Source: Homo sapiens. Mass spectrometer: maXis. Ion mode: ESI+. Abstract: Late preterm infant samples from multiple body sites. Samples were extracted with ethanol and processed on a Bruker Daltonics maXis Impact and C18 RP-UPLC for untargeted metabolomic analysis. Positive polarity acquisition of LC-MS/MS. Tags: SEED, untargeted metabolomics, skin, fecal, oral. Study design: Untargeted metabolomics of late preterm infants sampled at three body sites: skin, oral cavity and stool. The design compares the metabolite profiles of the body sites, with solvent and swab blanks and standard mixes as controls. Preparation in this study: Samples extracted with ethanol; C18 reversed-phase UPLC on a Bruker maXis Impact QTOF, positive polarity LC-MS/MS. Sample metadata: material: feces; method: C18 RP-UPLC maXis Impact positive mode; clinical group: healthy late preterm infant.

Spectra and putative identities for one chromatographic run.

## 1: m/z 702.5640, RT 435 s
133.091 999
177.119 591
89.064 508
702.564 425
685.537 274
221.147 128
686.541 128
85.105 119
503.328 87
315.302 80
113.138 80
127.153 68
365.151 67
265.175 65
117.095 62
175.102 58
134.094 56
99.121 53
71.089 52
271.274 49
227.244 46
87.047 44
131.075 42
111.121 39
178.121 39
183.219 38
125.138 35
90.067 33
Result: No annotation.

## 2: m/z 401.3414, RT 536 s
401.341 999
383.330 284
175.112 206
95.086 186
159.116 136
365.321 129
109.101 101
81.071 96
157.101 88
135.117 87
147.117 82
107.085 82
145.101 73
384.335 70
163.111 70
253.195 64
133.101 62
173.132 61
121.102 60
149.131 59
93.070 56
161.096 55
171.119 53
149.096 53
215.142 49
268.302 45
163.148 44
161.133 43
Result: C27H45O2+; most likely C27H44O2 as [M+H]+. No structure assigned. Likely class: Steroids and steroid derivatives.
Structure candidates for C27H44O2 [M+H]+, most likely first: 7-Oxocholesterol, CC(C)CCCC(C)C1CCC2C3C(=O)C=C4CC(O)CCC4(C)C3CCC12C (30%); CC(C)CCCC(C)C1CCC2C3C(C=O)=C4CC(O)CCC4(C)C3CCC12C (5%); alfacalcidol, C=C1C(=CC=C2CCCC3(C)C2CCC3C(C)CCCC(C)C)CC(O)CC1O (5%); none of these (60%)
Annotated peaks: 81.071: C6H9+; 93.070: C7H9+; 95.086: C7H11+; 107.085: C8H11+; 109.101: C8H13+; 121.102: C9H13+; 133.101: C10H13+; 135.117: C10H15+; 145.101: C11H13+; 147.117: C11H15+; 149.096: C10H13O+; 157.101: C12H13+; 159.116: C12H15+; 161.096: C11H13O+; 161.133: C12H17+; 163.148: C12H19+; 173.132: C13H17+; 175.112: C12H15O+; 365.321: C27H41+ (loss of 2 H2O); 383.330: C27H43O+ (loss of H2O); 401.341: C27H45O2+ (precursor)

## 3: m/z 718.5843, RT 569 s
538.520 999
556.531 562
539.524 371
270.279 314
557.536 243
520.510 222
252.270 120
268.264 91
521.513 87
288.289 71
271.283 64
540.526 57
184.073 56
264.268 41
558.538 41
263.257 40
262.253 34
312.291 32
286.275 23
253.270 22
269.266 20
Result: C40H80NO9+; most likely C40H79NO9 as [M+H]+. No structure assigned.
Annotated peaks: 252.270: C17H34N+; 264.268: C18H34N+; 268.264: C17H34NO+; 270.279: C17H36NO+; 288.289: C17H38NO2+; 520.510: C34H66NO2+; 538.520: C34H68NO3+; 556.531: C34H70NO4+

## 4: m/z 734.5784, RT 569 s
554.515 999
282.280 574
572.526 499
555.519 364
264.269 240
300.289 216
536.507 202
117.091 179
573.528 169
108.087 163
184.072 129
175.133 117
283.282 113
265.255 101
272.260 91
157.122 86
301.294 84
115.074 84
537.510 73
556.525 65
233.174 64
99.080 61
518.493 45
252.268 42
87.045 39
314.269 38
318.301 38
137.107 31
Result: C40H80NO10+; most likely C40H79NO10 as [M+H]+. No structure assigned. Likely class: Sphingolipids.
Annotated peaks: 99.080: C6H11O+; 115.074: C6H11O2+; 117.091: C6H13O2+; 157.122: C9H17O2+; 175.133: C9H19O3+; 184.072: C9H12O4+•; 233.174: C12H25O4+; 252.268: C17H34N+; 264.269: C18H34N+; 282.280: C18H36NO+; 300.289: C18H38NO2+; 536.507: C34H66NO3+; 554.515: C34H68NO4+; 572.526: C34H70NO5+

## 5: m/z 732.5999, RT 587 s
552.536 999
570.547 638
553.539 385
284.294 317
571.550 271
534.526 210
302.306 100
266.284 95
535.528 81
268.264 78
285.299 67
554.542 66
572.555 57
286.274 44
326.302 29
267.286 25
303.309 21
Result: C41H82NO9+; most likely C41H81NO9 as [M+H]+. No structure assigned. Likely class: Sphingolipids.
Annotated peaks: 266.284: C18H36N+; 268.264: C17H34NO+; 284.294: C18H38NO+; 286.274: C17H36NO2+; 302.306: C18H40NO2+; 534.526: C35H68NO2+; 552.536: C35H70NO3+; 570.547: C35H72NO4+

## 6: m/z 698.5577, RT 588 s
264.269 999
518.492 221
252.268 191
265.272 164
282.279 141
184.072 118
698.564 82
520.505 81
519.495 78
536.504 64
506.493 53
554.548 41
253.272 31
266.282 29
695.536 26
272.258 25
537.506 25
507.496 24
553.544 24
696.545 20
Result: hexosylceramide; HexCer 18:1;O2/16:1; C40H75NO8; [M+H]+.
Annotated peaks: 252.268: C17H34N+; 264.269: C18H34N+; 282.279: C18H36NO+; 506.493: C33H64NO2+; 518.492: C34H64NO2+; 536.504: C34H66NO3+; 554.548: C35H72NO3+; 698.564: C40H76NO8+ (precursor)

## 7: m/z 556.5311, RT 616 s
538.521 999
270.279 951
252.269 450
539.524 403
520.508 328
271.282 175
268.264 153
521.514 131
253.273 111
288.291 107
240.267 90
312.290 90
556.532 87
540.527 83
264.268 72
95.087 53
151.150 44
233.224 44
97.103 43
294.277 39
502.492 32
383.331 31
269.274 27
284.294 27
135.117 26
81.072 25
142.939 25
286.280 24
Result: C34H70NO4+; most likely C34H69NO4 as [M+H]+. No structure assigned. Likely class: Sphingolipids.
Annotated peaks: 252.269: C17H34N+; 264.268: C18H34N+; 268.264: C17H34NO+; 270.279: C17H36NO+; 288.291: C17H38NO2+; 312.290: C19H38NO2+; 520.508: C34H66NO2+ (loss of 2 H2O); 538.521: C34H68NO3+ (loss of H2O); 556.532: C34H70NO4+ (precursor)

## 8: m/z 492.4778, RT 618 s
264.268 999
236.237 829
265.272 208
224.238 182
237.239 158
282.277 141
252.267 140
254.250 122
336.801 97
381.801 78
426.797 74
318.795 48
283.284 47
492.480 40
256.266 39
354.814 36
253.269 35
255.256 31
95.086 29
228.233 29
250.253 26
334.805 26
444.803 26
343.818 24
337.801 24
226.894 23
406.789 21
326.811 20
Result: Fragments are those of a ceramide. Mass fits Cer 32:1;O2, C32H63NO3, as [M+H-H2O]+. Only the total of carbons and double bonds is known.
Annotated peaks: 224.238: C15H30N+; 236.237: C16H30N+; 252.267: C17H34N+; 264.268: C18H34N+; 492.480: C32H62NO2+ (precursor)

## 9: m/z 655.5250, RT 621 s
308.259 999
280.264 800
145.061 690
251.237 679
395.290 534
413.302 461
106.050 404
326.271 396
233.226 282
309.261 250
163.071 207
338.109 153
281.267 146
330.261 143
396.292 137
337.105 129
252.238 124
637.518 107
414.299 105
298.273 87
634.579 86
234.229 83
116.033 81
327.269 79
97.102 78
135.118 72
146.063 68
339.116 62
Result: C37H71N2O7+; most likely C37H70N2O7 as [M+H]+. No structure assigned. Likely class: Carboxylic acids and derivatives.
Structure candidates for C37H70N2O7 [M+H]+, most likely first: CC(C)CCCCCCCCCCCC(=O)OC(CCCCCCCCCCCC(C)C)CC(=O)NCC(=O)NC(CO)C(=O)O (49%); NAGlySer 15:0/17:0, CCCCCCCCCCCCCCC(=O)OC(CCCCCCCC)CCCCCCCC(=O)NCC(=O)NC(CO)C(=O)O (5%); none of these (46%)
Annotated peaks: 97.102: C7H13+; 106.050: C3H8NO3+; 145.061: C5H9N2O3+; 163.071: C5H11N2O4+; 233.226: C17H29+; 251.237: C17H31O+; 280.264: C18H34NO+; 298.273: C18H36NO2+; 308.259: C19H34NO2+; 326.271: C19H36NO3+; 327.269: C23H35O+; 395.290: C22H39N2O4+; 413.302: C22H41N2O5+; 637.518: C37H69N2O6+ (loss of H2O)

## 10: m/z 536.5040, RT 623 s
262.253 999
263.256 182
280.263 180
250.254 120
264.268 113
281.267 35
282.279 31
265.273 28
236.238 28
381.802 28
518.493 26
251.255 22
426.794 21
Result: C34H66NO3+; most likely C34H65NO3 as [M+H]+. No structure assigned. Likely class: Sphingolipids.
Annotated peaks: 250.254: C17H32N+; 262.253: C18H32N+; 264.268: C18H34N+; 280.263: C18H34NO+

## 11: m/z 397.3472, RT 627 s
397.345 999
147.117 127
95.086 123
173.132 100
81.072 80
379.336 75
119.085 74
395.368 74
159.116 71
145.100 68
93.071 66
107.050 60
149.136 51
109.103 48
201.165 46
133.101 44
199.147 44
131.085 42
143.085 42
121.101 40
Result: Ion formula C28H45O+; adduct and structure open. Likely class: Steroids and steroid derivatives.
Structure candidates for C28H44O [M+H]+, most likely first: ergosta-5,7,24(28)-trien-3beta-ol, C=C(CCC(C)C1CCC2C3=CC=C4CC(O)CCC4(C)C3CCC21C)C(C)C (22%); C=C(C)C(C)CCC(C)C1CCC2C3=CC=C4CC(O)CCC4(C)C3CCC21C (13%); Ergosta-5,24(28),25-trien-3-ol, C=C(C)C(=C)CCC(C)C1CCC2C3CC=C4CC(O)CCC4(C)C3CCC12C (7%); Ergosterol, CC(C)C(C)C=CC(C)C1CCC2C3=CC=C4CC(O)CCC4(C)C3CCC21C (4%); CC(C)C1C2C(C(C)C3CCC4C5CC=C6CC(O)CCC6(C)C5CCC34C)C12 (3%); none of these (51%)
Annotated peaks: 95.086: C7H11+; 119.085: C9H11+; 121.101: C9H13+; 131.085: C10H11+; 133.101: C10H13+; 143.085: C11H11+; 147.117: C11H15+; 173.132: C13H17+; 199.147: C15H19+; 379.336: C28H43+ (loss of H2O); 397.345: C28H45O+ (precursor)

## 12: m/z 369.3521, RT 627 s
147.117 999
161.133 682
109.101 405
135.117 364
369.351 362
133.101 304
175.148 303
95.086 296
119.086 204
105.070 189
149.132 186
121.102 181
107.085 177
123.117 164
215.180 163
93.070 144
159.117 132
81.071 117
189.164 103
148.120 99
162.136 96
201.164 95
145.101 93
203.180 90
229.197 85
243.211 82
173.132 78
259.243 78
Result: Ion formula C27H45+; adduct and structure open. Likely class: Steroids and steroid derivatives.
Annotated peaks: 81.071: C6H9+; 93.070: C7H9+; 95.086: C7H11+; 105.070: C8H9+; 107.085: C8H11+; 109.101: C8H13+; 119.086: C9H11+; 121.102: C9H13+; 123.117: C9H15+; 133.101: C10H13+; 135.117: C10H15+; 145.101: C11H13+; 147.117: C11H15+; 149.132: C11H17+; 159.117: C12H15+; 161.133: C12H17+; 173.132: C13H17+; 175.148: C13H19+; 189.164: C14H21+; 201.164: C15H21+; 203.180: C15H23+; 215.180: C16H23+; 243.211: C18H27+; 259.243: C19H31+; 369.351: C27H45+ (precursor)

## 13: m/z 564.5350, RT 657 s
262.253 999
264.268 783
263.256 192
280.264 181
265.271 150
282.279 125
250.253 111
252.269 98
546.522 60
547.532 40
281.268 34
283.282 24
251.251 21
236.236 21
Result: [M+H]+ of Cer 36:2;O2, C36H69NO3 (rule-based lipid annotation).
Annotated peaks: 250.253: C17H32N+; 252.269: C17H34N+; 262.253: C18H32N+; 264.268: C18H34N+; 280.264: C18H34NO+; 282.279: C18H36NO+; 546.522: C36H68NO2+ (loss of H2O)

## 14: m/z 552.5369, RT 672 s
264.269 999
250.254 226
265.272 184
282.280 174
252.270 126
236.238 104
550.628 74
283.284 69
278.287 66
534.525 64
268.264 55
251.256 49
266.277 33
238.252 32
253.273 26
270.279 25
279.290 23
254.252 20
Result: Head-group and chain ions give ceramide: Cer 18:1;O2/17:0, C35H69NO3, [M+H]+.
Annotated peaks: 236.238: C16H30N+; 250.254: C17H32N+; 252.270: C17H34N+; 264.269: C18H34N+; 268.264: C17H34NO+; 282.280: C18H36NO+; 534.525: C35H68NO2+ (loss of H2O)

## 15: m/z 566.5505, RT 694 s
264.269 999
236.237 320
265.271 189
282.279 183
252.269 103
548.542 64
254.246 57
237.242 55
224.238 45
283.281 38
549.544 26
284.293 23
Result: Cer 36:1;O2, C36H71NO3, [M+H]+; ceramide by its class-specific fragments.
Annotated peaks: 224.238: C15H30N+; 236.237: C16H30N+; 252.269: C17H34N+; 264.269: C18H34N+; 282.279: C18H36NO+; 548.542: C36H70NO2+ (loss of H2O)

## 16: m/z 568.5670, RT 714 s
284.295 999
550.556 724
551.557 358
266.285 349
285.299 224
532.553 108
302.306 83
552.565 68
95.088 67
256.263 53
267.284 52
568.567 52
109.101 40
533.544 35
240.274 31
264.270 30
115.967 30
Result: [M+H]+ of Cer 36:0;O2, C36H73NO3; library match, given at the level the spectrum supports. Class: ceramide.
Annotated peaks: 266.285: C18H36N+; 284.295: C18H38NO+; 302.306: C18H40NO2+; 550.556: C36H72NO2+ (loss of H2O); 568.567: C36H74NO3+ (precursor)
